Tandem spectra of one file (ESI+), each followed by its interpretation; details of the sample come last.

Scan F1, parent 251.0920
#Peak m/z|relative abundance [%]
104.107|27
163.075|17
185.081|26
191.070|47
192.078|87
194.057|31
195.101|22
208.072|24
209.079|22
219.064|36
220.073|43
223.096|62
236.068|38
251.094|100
Ion formula C13H15O5+; adduct and structure open. Confidence 1.00. RT = 1.7 min.
Fragment ions: 163.075 = C10H11O2+ (C3H4O3 lost); 185.081 = C9H13O4+ (C4H2O lost); 191.070 = C11H11O3+ (C2H4O2 lost); 195.101 = C11H15O3+ (C2O2 lost); 209.079 = C11H13O4+ (C2H2O lost); 219.064 = C12H11O4+ (CH4O lost); 223.096 = C12H15O4+ (CO lost)

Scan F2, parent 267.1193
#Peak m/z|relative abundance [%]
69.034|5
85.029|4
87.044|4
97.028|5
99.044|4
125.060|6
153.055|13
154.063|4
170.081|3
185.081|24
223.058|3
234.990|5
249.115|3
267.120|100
C12H20NaO5+; most likely C12H20O5 as [M+Na]+. No structure assigned. Confidence 0.94. RT = 1.7 min.
Fragment ions: 69.034 = C4H5O+; 85.029 = C4H5O2+; 87.044 = C4H7O2+; 97.028 = C5H5O2+; 99.044 = C5H7O2+; 125.060 = C7H9O2+; 153.055 = C8H9O3+; 185.081 = C9H13O4+ (C3H7NaO lost); 223.058 = C9H12NaO5+ (C3H8 lost); 267.120 = C12H20NaO5+ precursor

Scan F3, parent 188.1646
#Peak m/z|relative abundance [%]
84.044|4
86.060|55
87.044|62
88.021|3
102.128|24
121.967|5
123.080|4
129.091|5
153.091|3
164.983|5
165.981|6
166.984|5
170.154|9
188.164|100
C10H22NO2+; most likely C10H21NO2 as [M+H]+. No structure assigned. Confidence 0.94. RT = 1.7 min.
Chance of each structure for C10H21NO2 [M+H]+: 4-(hexylamino)butanoic acid, CCCCCCNCCCC(=O)O, p=46%; not listed, p=54%
Fragment ions: 84.044 = C4H6NO+; 86.060 = C4H8NO+; 87.044 = C4H7O2+; 102.128 = C6H16N+ (C4H6O2 lost); 129.091 = C7H13O2+ (C3H9N lost); 170.154 = C10H20NO+ (H2O lost); 188.164 = C10H22NO2+ precursor

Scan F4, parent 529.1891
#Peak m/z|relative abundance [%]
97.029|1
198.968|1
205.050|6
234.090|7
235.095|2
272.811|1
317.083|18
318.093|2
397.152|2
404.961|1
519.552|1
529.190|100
C22H34NaO13+; most likely C22H34O13 as [M+Na]+. No structure assigned. Confidence 0.92. RT = 1.8 min.
Fragment ions: 97.029 = C5H5O2+; 198.968 = CH4NaO10+; 205.050 = C11H9O4+; 317.083 = C11H18NaO9+; 397.152 = C19H25O9+; 529.190 = C22H34NaO13+ precursor

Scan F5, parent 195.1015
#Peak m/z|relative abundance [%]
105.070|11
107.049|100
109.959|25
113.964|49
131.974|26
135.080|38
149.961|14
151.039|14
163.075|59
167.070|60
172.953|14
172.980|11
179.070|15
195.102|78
C11H15O3+; most likely C11H14O3 as [M+H]+. No structure assigned. Confidence 0.93. RT = 1.8 min.
Fragment ions: 105.070 = C8H9+ (C3H6O3 lost); 107.049 = C7H7O+ (C4H8O2 lost); 135.080 = C9H11O+ (C2H4O2 lost); 151.039 = C8H7O3+ (C3H8 lost); 163.075 = C10H11O2+ (CH4O lost); 167.070 = C9H11O3+ (C2H4 lost); 179.070 = C10H11O3+ (CH4 lost); 195.102 = C11H15O3+ precursor

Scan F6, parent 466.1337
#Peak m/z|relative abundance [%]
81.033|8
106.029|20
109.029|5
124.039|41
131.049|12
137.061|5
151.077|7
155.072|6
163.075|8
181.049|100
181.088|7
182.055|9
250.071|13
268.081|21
C21H24NO11+; most likely C21H23NO11 as [M+H]+. No structure assigned. Confidence 0.97. RT = 1.8 min.
Fragment ions: 81.033 = C5H5O+; 106.029 = C6H4NO+; 109.029 = C6H5O2+; 124.039 = C6H6NO2+; 131.049 = C9H7O+; 163.075 = C10H11O2+; 181.049 = C9H9O4+; 250.071 = C12H12NO5+; 268.081 = C12H14NO6+

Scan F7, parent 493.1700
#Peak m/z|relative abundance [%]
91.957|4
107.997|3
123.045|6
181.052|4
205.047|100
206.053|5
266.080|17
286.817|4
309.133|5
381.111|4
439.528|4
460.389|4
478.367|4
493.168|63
C22H30NaO11+; most likely C22H30O11 as [M+Na]+. No structure assigned. Confidence 0.93. RT = 1.8 min.
Chance of each structure for C22H30O11 [M+Na]+: COc1cc(C(O)C(CO)Oc2c(OC)cc(C(O)C(O)CO)cc2OC)cc(OC)c1O (in silico), p=18%; not listed, p=82%
Fragment ions: 123.045 = C7H7O2+; 205.047 = C9H10NaO4+; 493.168 = C22H30NaO11+ precursor

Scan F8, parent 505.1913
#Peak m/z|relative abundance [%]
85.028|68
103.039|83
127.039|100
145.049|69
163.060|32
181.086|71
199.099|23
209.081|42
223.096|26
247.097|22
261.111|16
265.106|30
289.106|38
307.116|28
C22H33O13+; most likely C22H32O13 as [M+H]+. No structure assigned. Confidence 0.91. RT = 1.9 min.
Fragment ions: 85.028 = C4H5O2+; 103.039 = C4H7O3+; 127.039 = C6H7O3+; 145.049 = C6H9O4+; 163.060 = C6H11O5+; 181.086 = C10H13O3+; 209.081 = C11H13O4+; 223.096 = C12H15O4+; 247.097 = C14H15O4+; 261.111 = C15H17O4+; 265.106 = C14H17O5+; 307.116 = C16H19O6+

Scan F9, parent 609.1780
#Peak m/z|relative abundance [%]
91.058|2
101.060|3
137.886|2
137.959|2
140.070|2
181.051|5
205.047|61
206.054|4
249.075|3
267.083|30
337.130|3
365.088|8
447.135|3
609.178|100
C26H34NaO15+; most likely C26H34O15 as [M+Na]+. No structure assigned. Confidence 0.94. RT = 2.0 min.
Chance of each structure for C26H34O15 [M+Na]+: COc1cc(C(=O)OCC2OC(OC(CO)C(O)c3cc(OC)c(O)c(OC)c3)C(O)C(O)C2O)cc(OC)c1O, p=31%; COc1cc(C(=O)OCC2OC(Oc3c(OC)cc(C(O)C(O)CO)cc3OC)C(O)C(O)C2O)cc(OC)c1O (in silico), p=11%; not listed, p=58%
Fragment ions: 101.060 = C5H9O2+; 205.047 = C9H10NaO4+; 267.083 = C11H16NaO6+; 337.130 = C17H21O7+; 365.088 = C17H17O9+; 609.178 = C26H34NaO15+ precursor

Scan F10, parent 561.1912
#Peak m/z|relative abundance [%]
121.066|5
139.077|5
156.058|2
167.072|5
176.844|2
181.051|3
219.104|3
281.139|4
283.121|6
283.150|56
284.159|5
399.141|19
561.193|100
C26H34NaO12+; most likely C26H34O12 as [M+Na]+. No structure assigned. Confidence 0.93. RT = 2.0 min.
Fragment ions: 121.066 = C8H9O+; 167.072 = C9H11O3+; 181.051 = C9H9O4+; 281.139 = C15H21O5+; 399.141 = C20H24NaO7+; 561.193 = C26H34NaO12+ precursor

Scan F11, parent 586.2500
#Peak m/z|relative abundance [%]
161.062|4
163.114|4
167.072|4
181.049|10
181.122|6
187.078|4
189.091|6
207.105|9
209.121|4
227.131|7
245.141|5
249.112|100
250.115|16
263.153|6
C27H40NO13+; most likely C27H36O13 as [M+NH4]+. No structure assigned. Confidence 0.95. RT = 2.0 min.
Fragment ions: 181.049 = C9H9O4+; 181.122 = C11H17O2+; 189.091 = C12H13O2+; 249.112 = C14H17O4+

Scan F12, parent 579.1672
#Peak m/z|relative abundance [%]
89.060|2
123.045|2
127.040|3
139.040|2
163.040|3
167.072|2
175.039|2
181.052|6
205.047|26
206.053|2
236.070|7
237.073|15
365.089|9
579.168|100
C25H32NaO14+; most likely C25H32O14 as [M+Na]+. No structure assigned. Confidence 0.96. RT = 2.0 min.
Chance of each structure for C25H32O14 [M+Na]+: COc1cc(C(O)C(O)CO)ccc1OC1OC(COC(=O)c2cc(OC)c(O)c(OC)c2)C(O)C(O)C1O (in silico), p=15%; COc1cc(C(=O)OCC2OC(Oc3c(OC)cc(C(O)CO)cc3OC)C(O)C(O)C2O)cc(OC)c1O (in silico), p=3%; not listed, p=82%
Fragment ions: 89.060 = C4H9O2+; 123.045 = C7H7O2+; 127.040 = C6H7O3+; 139.040 = C7H7O3+; 175.039 = C10H7O3+; 205.047 = C9H10NaO4+; 237.073 = C10H14NaO5+; 579.168 = C25H32NaO14+ precursor

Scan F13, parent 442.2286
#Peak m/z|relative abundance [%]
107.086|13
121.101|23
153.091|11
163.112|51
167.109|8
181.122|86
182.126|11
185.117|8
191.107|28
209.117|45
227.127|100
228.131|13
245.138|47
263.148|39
C18H36NO11+; most likely C18H32O11 as [M+NH4]+. No structure assigned. Confidence 0.99. RT = 2.0 min.
Fragment ions: 107.086 = C8H11+; 121.101 = C9H13+; 153.091 = C9H13O2+; 163.112 = C11H15O+; 181.122 = C11H17O2+; 185.117 = C10H17O3+; 191.107 = C12H15O2+; 209.117 = C12H17O3+; 227.127 = C12H19O4+; 245.138 = C12H21O5+; 263.148 = C12H23O6+

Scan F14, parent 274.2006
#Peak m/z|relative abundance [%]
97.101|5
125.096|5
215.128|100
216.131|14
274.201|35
C14H28NO4+; most likely C14H28NO4 as [M]+. No structure assigned. Confidence 0.97. RT = 2.1 min.
Chance of each structure for C14H28NO4 [M]+: 2-(8-carboxyoctanoyloxy)ethyl-trimethylazanium, C[N+](C)(C)CCOC(=O)CCCCCCCC(=O)O (in silico), p=21%; not listed, p=79%
Fragment ions: 97.101 = C7H13+; 125.096 = C8H13O+; 215.128 = C11H19O4+ (C3H9N lost); 274.201 = C14H28NO4+ precursor

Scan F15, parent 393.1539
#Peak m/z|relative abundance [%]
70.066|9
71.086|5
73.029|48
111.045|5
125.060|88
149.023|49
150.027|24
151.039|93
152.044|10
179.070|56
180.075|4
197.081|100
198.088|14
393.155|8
Ion formula C20H25O8+; adduct and structure open. Confidence 1.00. RT = 2.1 min.
Fragment ions: 71.086 = C5H11+; 73.029 = C3H5O2+; 111.045 = C6H7O2+; 125.060 = C7H9O2+; 149.023 = C8H5O3+; 151.039 = C8H7O3+; 179.070 = C10H11O3+; 197.081 = C10H13O4+; 393.155 = C20H25O8+ precursor

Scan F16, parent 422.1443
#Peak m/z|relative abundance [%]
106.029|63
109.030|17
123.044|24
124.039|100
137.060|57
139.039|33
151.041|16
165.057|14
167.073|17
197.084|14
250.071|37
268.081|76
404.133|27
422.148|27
C20H24NO9+; most likely C20H23NO9 as [M+H]+. No structure assigned. Confidence 0.94. RT = 2.1 min.
Chance of each structure for C20H23NO9 [M+H]+: O=C(OCC1OC(OCCc2ccc(O)c(O)c2)C(O)C(O)C1O)c1cccnc1 (in silico), p=9%; O=C(OCC1OC(Oc2ccc(CCO)cc2O)C(O)C(O)C1O)c1cccnc1 (in silico), p=7%; not listed, p=84%
Fragment ions: 106.029 = C6H4NO+; 109.030 = C6H5O2+; 123.044 = C7H7O2+; 124.039 = C6H6NO2+; 137.060 = C8H9O2+; 139.039 = C7H7O3+; 250.071 = C12H12NO5+; 268.081 = C12H14NO6+; 404.133 = C20H22NO8+ (H2O lost); 422.148 = C20H24NO9+ precursor

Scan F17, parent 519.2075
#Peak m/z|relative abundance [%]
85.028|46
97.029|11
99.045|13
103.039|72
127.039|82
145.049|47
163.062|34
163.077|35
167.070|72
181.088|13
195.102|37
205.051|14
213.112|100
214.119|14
C23H35O13+; most likely C23H34O13 as [M+H]+. No structure assigned. Confidence 0.94. RT = 2.1 min.
Fragment ions: 85.028 = C4H5O2+; 97.029 = C5H5O2+; 99.045 = C5H7O2+; 103.039 = C4H7O3+; 127.039 = C6H7O3+; 145.049 = C6H9O4+; 167.070 = C9H11O3+; 195.102 = C11H15O3+; 205.051 = C11H9O4+; 213.112 = C11H17O4+

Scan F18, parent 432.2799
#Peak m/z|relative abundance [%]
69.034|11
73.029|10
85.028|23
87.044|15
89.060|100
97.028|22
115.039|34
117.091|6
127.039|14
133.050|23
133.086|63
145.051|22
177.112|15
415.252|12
Ion formula C18H42NO10+; adduct and structure open. Likely class: Organooxygen compounds. Confidence 0.98. RT = 2.1 min.
Fragment ions: 69.034 = C4H5O+; 73.029 = C3H5O2+; 85.028 = C4H5O2+; 87.044 = C4H7O2+; 89.060 = C4H9O2+; 97.028 = C5H5O2+; 115.039 = C5H7O3+; 117.091 = C6H13O2+; 127.039 = C6H7O3+; 133.050 = C5H9O4+; 133.086 = C6H13O3+; 177.112 = C8H17O4+; 415.252 = C18H39O10+ (NH3 lost)

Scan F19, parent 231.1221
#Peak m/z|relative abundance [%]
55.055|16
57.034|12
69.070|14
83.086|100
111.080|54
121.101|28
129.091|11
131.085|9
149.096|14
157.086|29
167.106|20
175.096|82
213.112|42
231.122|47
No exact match. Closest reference: Suberyl glycine, O=C(O)CCCCCCC(=O)NCC(=O)O ([M+H]+ 232.1179), shifted by -0.9952 (+CH -N). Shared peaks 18, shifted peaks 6. So [M+H]+ of C11H18O5. The link is tentative. RT = 2.1 min.
Fragment ions: 55.055 = C4H7+; 69.070 = C5H9+; 83.086 = C6H11+; 111.080 = C7H11O+; 129.091 = C7H13O2+; 149.096 = C10H13O+ (CH6O4 lost); 157.086 = C8H13O3+ (C3H6O2 lost); 167.106 = C10H15O2+ (CH2O2 + H2O lost); 175.096 = C8H15O4+ (C3H4O lost); 213.112 = C11H17O4+ (H2O lost); 231.122 = C11H19O5+ precursor

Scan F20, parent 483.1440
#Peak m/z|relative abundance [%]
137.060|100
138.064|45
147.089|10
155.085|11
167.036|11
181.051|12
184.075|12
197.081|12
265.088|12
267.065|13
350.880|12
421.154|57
C20H28NaO12+; most likely C20H28O12 as [M+Na]+. No structure assigned. This ion alone may not settle the call. Confidence 0.93. RT = 2.1 min.
Fragment ions: 137.060 = C8H9O2+; 155.085 = C12H11+; 197.081 = C10H13O4+; 265.088 = C8H18NaO8+

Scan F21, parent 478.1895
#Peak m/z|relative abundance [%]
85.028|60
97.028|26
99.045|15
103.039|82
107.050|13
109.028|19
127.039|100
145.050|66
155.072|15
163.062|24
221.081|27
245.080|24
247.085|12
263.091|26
Ion formula C20H32NO12+; adduct and structure open. Confidence 1.00. RT = 2.1 min.
Fragment ions: 85.028 = C4H5O2+; 97.028 = C5H5O2+; 99.045 = C5H7O2+; 103.039 = C4H7O3+; 107.050 = C7H7O+; 109.028 = C6H5O2+; 127.039 = C6H7O3+; 145.050 = C6H9O4+; 221.081 = C12H13O4+; 245.080 = C14H13O4+

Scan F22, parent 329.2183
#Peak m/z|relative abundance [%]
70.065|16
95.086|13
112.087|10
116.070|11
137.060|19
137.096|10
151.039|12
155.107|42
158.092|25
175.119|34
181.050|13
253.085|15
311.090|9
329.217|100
C15H29N4O4+; most likely C15H28N4O4 as [M+H]+. No structure assigned. Confidence 0.91. RT = 2.3 min.
Fragment ions: 70.065 = C4H8N+; 95.086 = C7H11+; 112.087 = C5H10N3+; 116.070 = C5H10NO2+; 137.060 = C8H9O2+; 137.096 = C9H13O+; 151.039 = C8H7O3+; 155.107 = C9H15O2+; 158.092 = C6H12N3O2+; 175.119 = C6H15N4O2+; 329.217 = C15H29N4O4+ precursor

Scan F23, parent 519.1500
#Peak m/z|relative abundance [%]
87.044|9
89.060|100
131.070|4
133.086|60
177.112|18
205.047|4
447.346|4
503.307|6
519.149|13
C23H28NaO12+; most likely C23H28O12 as [M+Na]+. No structure assigned. Likely class: Tannins. Confidence 0.90. RT = 2.3 min.
Chance of each structure for C23H28O12 [M+Na]+: COc1cc(CO)ccc1OC1OC(COC(=O)c2cc(OC)c(O)c(OC)c2)C(O)C(O)C1O, p=18%; COc1cc(C(=O)OCC2OC(Oc3ccc(CCO)cc3O)C(O)C(O)C2O)cc(OC)c1O, p=11%; COc1cc(C(=O)OCC2OC(Oc3cc(CCO)ccc3O)C(O)C(O)C2O)cc(OC)c1O, p=4%; COc1cc(C(=O)OCC2OC(OCCc3ccc(O)c(O)c3)C(O)C(O)C2O)cc(OC)c1O, p=4%; not listed, p=63%
Fragment ions: 87.044 = C4H7O2+; 89.060 = C4H9O2+; 133.086 = C6H13O3+; 177.112 = C8H17O4+; 519.149 = C23H28NaO12+ precursor

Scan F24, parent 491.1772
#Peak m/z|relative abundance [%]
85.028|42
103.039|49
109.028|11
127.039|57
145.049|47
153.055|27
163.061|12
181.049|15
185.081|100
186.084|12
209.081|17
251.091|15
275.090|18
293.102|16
C21H31O13+; most likely C21H30O13 as [M+H]+. No structure assigned. Confidence 1.00. RT = 2.3 min.
Chance of each structure for C21H30O13 [M+H]+: COc1cc(OC2OC(COC(=O)CC(C)(O)CC(=O)O)C(O)C(O)C2O)cc(OC)c1OC (in silico), p=21%; not listed, p=79%
Fragment ions: 85.028 = C4H5O2+; 103.039 = C4H7O3+; 109.028 = C6H5O2+; 127.039 = C6H7O3+; 145.049 = C6H9O4+; 153.055 = C8H9O3+; 163.061 = C6H11O5+; 181.049 = C9H9O4+; 185.081 = C9H13O4+; 209.081 = C11H13O4+; 251.091 = C13H15O5+; 293.102 = C15H17O6+

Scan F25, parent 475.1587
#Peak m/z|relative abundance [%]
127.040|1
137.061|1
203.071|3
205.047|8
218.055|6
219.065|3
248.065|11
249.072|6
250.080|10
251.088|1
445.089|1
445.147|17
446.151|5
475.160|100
C22H28NaO10+; most likely C22H28O10 as [M+Na]+. No structure assigned. Confidence 0.96. RT = 2.3 min.
Chance of each structure for C22H28O10 [M+Na]+: COc1cc(C(O)C(CO)Oc2c(OC)cc(C(=O)CCO)cc2OC)cc(OC)c1O (in silico), p=11%; COc1cc(C(O)C(CO)Oc2c(OC)cc(C3OC3CO)cc2OC)cc(OC)c1O (in silico), p=3%; not listed, p=86%
Fragment ions: 127.040 = C6H7O3+; 137.061 = C8H9O2+; 203.071 = C12H11O3+; 205.047 = C9H10NaO4+; 249.072 = C11H14NaO5+; 251.088 = C11H16NaO5+; 445.147 = C21H26NaO9+ (CH2O lost); 475.160 = C22H28NaO10+ precursor

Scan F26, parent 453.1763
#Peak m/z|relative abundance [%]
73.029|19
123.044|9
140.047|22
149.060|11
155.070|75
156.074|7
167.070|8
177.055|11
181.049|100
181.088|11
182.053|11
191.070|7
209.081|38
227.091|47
Ion formula C22H29O10+; adduct and structure open. Confidence 1.00. RT = 2.3 min.
Fragment ions: 73.029 = C3H5O2+; 123.044 = C7H7O2+; 149.060 = C9H9O2+; 155.070 = C8H11O3+; 167.070 = C9H11O3+; 177.055 = C10H9O3+; 181.049 = C9H9O4+; 191.070 = C11H11O3+; 209.081 = C11H13O4+; 227.091 = C11H15O5+

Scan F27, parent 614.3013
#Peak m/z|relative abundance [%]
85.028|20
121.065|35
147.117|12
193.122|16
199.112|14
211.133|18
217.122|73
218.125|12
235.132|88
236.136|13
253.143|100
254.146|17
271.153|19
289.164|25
C26H48NO15+; most likely C26H44O15 as [M+NH4]+. No structure assigned. Confidence 0.99. RT = 2.3 min.
Fragment ions: 85.028 = C4H5O2+; 121.065 = C8H9O+; 147.117 = C11H15+; 193.122 = C12H17O2+; 199.112 = C14H15O+; 211.133 = C12H19O3+; 217.122 = C14H17O2+; 235.132 = C14H19O3+; 253.143 = C14H21O4+; 271.153 = C14H23O5+; 289.164 = C14H25O6+

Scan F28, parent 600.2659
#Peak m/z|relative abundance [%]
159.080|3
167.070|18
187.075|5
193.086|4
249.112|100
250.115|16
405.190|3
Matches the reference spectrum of Lyoniresinol 9'-glucoside. Formula C28H38O13, ion [M+NH4]+, structure COc1cc(C2c3c(cc(OC)c(O)c3OC)CC(CO)C2COC2OC(CO)C(O)C(O)C2O)cc(OC)c1O. The isomer COc1cc(C2c3cc(OC)c(OC4OC(CO)C(O)C(O)C4O)c(OC)c3CC(CO)C2CO)cc(OC)c1O fits about as well. RT = 2.4 min.
Fragment ions: 159.080 = C11H11O+; 167.070 = C9H11O3+; 187.075 = C12H11O2+; 249.112 = C14H17O4+

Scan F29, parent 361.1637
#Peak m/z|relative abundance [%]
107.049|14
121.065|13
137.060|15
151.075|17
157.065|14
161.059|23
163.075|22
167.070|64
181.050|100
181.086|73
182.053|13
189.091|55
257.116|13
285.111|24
Ion formula C20H25O6+; adduct and structure open. Confidence 1.00. RT = 2.4 min.
Fragment ions: 107.049 = C7H7O+; 121.065 = C8H9O+; 137.060 = C8H9O2+; 151.075 = C9H11O2+; 157.065 = C11H9O+; 161.059 = C10H9O2+; 163.075 = C10H11O2+; 167.070 = C9H11O3+; 181.050 = C9H9O4+; 181.086 = C10H13O3+; 189.091 = C12H13O2+; 257.116 = C16H17O3+; 285.111 = C17H17O4+ (C3H8O2 lost)

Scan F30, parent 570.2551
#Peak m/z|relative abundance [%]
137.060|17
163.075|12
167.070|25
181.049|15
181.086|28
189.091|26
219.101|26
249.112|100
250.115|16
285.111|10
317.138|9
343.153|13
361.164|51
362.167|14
C27H40NO12+; most likely C27H36O12 as [M+NH4]+. No structure assigned. Confidence 0.98. RT = 2.4 min.
Fragment ions: 137.060 = C8H9O2+; 163.075 = C10H11O2+; 167.070 = C9H11O3+; 181.049 = C9H9O4+; 181.086 = C10H13O3+; 189.091 = C12H13O2+; 219.101 = C13H15O3+; 249.112 = C14H17O4+; 285.111 = C17H17O4+; 317.138 = C18H21O5+; 343.153 = C20H23O5+; 361.164 = C20H25O6+

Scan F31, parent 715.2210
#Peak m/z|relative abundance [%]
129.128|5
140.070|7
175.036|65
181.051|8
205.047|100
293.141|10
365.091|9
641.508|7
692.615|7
C33H40NaO16+; most likely C33H40O16 as [M+Na]+. No structure assigned. This ion alone may not settle the call. Confidence 0.92. RT = 2.5 min.
Fragment ions: 129.128 = C8H17O+; 175.036 = C8H8NaO3+; 181.051 = C9H9O4+; 205.047 = C9H10NaO4+

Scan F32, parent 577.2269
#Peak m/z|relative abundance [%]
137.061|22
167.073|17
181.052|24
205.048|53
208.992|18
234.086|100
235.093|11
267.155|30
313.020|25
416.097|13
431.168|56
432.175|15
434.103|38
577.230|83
C27H38NaO12+; most likely C27H38O12 as [M+Na]+. No structure assigned. Confidence 0.97. RT = 2.5 min.
Chance of each structure for C27H38O12 [M+Na]+: COc1cc(C(O)C(CO)Oc2c(OC)cc(CCCO)cc2OC)ccc1OC1OC(C)C(O)C(O)C1O, p=10%; COc1cc(C(O)C(CO)Oc2c(CO)cc(CCCO)cc2OC)ccc1OC1OC(C)C(O)C(O)C1O, p=3%; not listed, p=87%
Fragment ions: 205.048 = C9H10NaO4+; 235.093 = C11H16NaO4+; 267.155 = C13H24NaO4+; 313.020 = C12H9O10+; 431.168 = C21H28NaO8+; 577.230 = C27H38NaO12+ precursor

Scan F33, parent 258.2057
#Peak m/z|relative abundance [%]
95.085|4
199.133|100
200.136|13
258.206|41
Ion formula C14H28NO3+; adduct and structure open. Confidence 0.95. RT = 2.5 min.
Chance of each structure for C14H28NO3 [M]+: CC(=O)CCCCCCC(=O)OCC[N+](C)(C)C (in silico), p=12%; C[N+](C)(C)CCOC(=O)CCCCCCCC=O (in silico), p=5%; not listed, p=83%
Fragment ions: 199.133 = C11H19O3+ (C3H9N lost); 258.206 = C14H28NO3+ precursor

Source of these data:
Organism or sample type: Homo sapiens
Mass spectrometer: Q Exactive
Preparation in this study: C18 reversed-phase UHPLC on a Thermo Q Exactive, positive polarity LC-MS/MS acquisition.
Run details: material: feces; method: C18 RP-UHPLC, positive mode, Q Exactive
Study: ONR HumanStudy
